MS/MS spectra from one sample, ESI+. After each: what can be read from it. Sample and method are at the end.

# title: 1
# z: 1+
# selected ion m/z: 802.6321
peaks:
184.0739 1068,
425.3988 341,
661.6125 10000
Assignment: Composition C45H89NO8P+; not identified further. Class: Glycerophospholipids. Elutes at 519 s.
Fragment ions: m/z 661.6125 C43H81O4+ (loss of C2H8NO4P); m/z 184.0739 C5H15NO4P+

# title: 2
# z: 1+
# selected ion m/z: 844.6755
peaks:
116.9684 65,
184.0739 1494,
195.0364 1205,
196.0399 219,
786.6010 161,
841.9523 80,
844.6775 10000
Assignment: Level 3: PC 40:1 | C48H94NO8P | [M+H]+. Only the total of carbons and double bonds is known. Elutes at 519 s.
Fragment ions: m/z 844.6775 C48H95NO8P+ (precursor); m/z 786.6010 C44H85NO8P+ (loss of C4H10); m/z 184.0739 C5H15NO4P+

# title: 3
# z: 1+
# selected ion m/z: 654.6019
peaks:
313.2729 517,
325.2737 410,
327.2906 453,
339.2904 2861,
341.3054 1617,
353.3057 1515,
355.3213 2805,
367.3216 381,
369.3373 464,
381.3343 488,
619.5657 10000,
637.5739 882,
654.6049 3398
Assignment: [M+NH4]+ of DG 37:1, C40H76O5 (rule-based lipid annotation). Only the total of carbons and double bonds is known. Elutes at 523 s.
Fragment ions: m/z 654.6049 C40H80NO5+ (precursor); m/z 619.5657 C40H75O4+ (loss of H2O + NH3); m/z 369.3373 C23H45O3+; m/z 355.3213 C22H43O3+; m/z 353.3057 C22H41O3+; m/z 341.3054 C21H41O3+; m/z 339.2904 C21H39O3+; m/z 327.2906 C20H39O3+; m/z 325.2737 C20H37O3+; m/z 313.2729 C19H37O3+

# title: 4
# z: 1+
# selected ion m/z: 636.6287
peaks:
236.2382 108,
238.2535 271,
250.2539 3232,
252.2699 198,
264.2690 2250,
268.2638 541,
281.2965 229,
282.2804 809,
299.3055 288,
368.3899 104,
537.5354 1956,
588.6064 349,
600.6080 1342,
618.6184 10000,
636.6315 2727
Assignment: Composition C41H82NO3+; not identified further. Class: Sphingolipids. Elutes at 528 s.
Fragment ions: m/z 636.6315 C41H82NO3+ (precursor); m/z 618.6184 C41H80NO2+ (loss of H2O); m/z 600.6080 C41H78NO+ (loss of 2 H2O); m/z 282.2804 C18H36NO+; m/z 268.2638 C17H34NO+; m/z 264.2690 C18H34N+; m/z 250.2539 C17H32N+

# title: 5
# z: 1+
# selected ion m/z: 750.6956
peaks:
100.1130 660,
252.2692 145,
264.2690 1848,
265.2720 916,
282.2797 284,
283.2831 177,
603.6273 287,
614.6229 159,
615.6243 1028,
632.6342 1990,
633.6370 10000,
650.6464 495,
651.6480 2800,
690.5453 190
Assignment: The ion is best explained as C47H92NO5+. Elutes at 537 s.
Fragment ions: m/z 651.6480 C46H83O+ (loss of CH9NO4); m/z 650.6464 C42H84NO3+ (loss of C5H8O2); m/z 633.6370 C46H81+ (loss of CH11NO5); m/z 632.6342 C42H82NO2+ (loss of C5H10O3); m/z 264.2690 C18H34N+

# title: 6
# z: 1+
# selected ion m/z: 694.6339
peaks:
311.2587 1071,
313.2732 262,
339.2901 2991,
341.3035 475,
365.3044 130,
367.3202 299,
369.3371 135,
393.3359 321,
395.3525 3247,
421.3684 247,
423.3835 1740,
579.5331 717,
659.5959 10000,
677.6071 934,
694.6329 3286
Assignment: Lipid: DG 40:2 (C43H80O5, [M+NH4]+). Only the total of carbons and double bonds is known. Elutes at 541 s.
Fragment ions: m/z 694.6329 C43H84NO5+ (precursor); m/z 677.6071 C43H81O5+ (loss of NH3); m/z 659.5959 C43H79O4+ (loss of H2O + NH3); m/z 579.5331 C37H71O4+ (loss of C6H13NO); m/z 423.3835 C27H51O3+; m/z 395.3525 C25H47O3+; m/z 339.2901 C21H39O3+; m/z 311.2587 C19H35O3+

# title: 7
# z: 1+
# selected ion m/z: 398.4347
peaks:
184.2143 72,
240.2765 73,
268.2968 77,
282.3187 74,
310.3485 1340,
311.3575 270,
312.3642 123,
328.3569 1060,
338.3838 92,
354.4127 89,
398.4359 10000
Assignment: Composition C26H56NO+; not identified further. Elutes at 545 s.
Fragment ions: m/z 398.4359 C26H56NO+ (precursor); m/z 328.3569 C21H46NO+ (loss of C5H10); m/z 312.3642 C21H46N+ (loss of C5H10O); m/z 310.3485 C21H44N+ (loss of C5H12O)

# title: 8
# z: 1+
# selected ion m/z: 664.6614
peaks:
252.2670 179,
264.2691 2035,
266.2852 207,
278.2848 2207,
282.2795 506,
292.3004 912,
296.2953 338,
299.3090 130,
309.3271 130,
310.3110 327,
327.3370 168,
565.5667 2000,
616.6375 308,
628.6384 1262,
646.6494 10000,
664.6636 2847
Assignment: Composition C43H86NO3+; not identified further. Class: Sphingolipids. Elutes at 549 s.
Fragment ions: m/z 664.6636 C43H86NO3+ (precursor); m/z 646.6494 C43H84NO2+ (loss of H2O); m/z 628.6384 C43H82NO+ (loss of 2 H2O); m/z 292.3004 C20H38N+; m/z 282.2795 C18H36NO+; m/z 278.2848 C19H36N+; m/z 264.2691 C18H34N+

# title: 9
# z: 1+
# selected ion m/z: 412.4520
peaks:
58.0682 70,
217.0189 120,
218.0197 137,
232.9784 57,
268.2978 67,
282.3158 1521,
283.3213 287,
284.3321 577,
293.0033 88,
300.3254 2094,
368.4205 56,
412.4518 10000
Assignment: Ion C27H58NO+, likely [M]+ of C27H58NO; structure open. Class: Organonitrogen compounds. Elutes at 551 s.
Fragment ions: m/z 412.4518 C27H58NO+ (precursor); m/z 300.3254 C19H42NO+ (loss of C8H16); m/z 284.3321 C19H42N+ (loss of C8H16O); m/z 282.3158 C19H40N+ (loss of C8H18O)

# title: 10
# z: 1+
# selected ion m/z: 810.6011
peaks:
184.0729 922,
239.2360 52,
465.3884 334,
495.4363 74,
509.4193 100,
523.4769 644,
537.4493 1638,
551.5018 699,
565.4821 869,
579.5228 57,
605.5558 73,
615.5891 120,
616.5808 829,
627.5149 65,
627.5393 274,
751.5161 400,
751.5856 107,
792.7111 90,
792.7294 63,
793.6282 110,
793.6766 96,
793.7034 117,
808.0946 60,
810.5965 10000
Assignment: phosphatidylcholine; PC 38:4; C46H84NO8P; [M+H]+. Sum composition; the individual chains are not resolved. Elutes at 554 s.
Fragment ions: m/z 810.5965 C46H85NO8P+ (precursor); m/z 615.5891 C45H75+ (loss of CH10NO8P); m/z 565.4821 C35H65O5+; m/z 551.5018 C35H67O4+; m/z 537.4493 C33H61O5+; m/z 523.4769 C36H61NO+•; m/z 509.4193 C31H57O5+; m/z 184.0729 C5H15NO4P+

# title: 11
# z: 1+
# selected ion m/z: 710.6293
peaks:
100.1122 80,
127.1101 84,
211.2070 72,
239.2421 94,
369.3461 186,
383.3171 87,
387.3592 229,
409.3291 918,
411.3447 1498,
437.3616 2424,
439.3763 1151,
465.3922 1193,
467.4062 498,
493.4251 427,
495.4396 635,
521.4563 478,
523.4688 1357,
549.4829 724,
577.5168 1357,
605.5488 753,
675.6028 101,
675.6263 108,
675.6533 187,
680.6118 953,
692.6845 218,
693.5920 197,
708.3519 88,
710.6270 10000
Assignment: Level 3: TG 40:1 | C43H80O6 | [M+NH4]+. Elutes at 556 s.
Fragment ions: m/z 710.6270 C43H84NO6+ (precursor); m/z 605.5488 C39H73O4+ (loss of C4H11NO2); m/z 577.5168 C37H69O4+ (loss of C6H15NO2); m/z 521.4563 C33H61O4+ (loss of C10H23NO2); m/z 495.4396 C31H59O4+; m/z 493.4251 C31H57O4+; m/z 465.3922 C29H53O4+; m/z 437.3616 C27H49O4+

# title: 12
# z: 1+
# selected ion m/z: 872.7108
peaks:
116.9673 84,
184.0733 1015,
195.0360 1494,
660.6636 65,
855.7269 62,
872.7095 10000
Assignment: [M+H]+ of PC 42:1, C50H98NO8P (rule-based lipid annotation). Elutes at 557 s.
Fragment ions: m/z 872.7095 C50H99NO8P+ (precursor); m/z 660.6636 C44H86NO2+; m/z 184.0733 C5H15NO4P+

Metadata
Sample origin: Homo sapiens
Run details: material: cultured liver cells; method: positive mode QTOF; strain: Huh-7
Study: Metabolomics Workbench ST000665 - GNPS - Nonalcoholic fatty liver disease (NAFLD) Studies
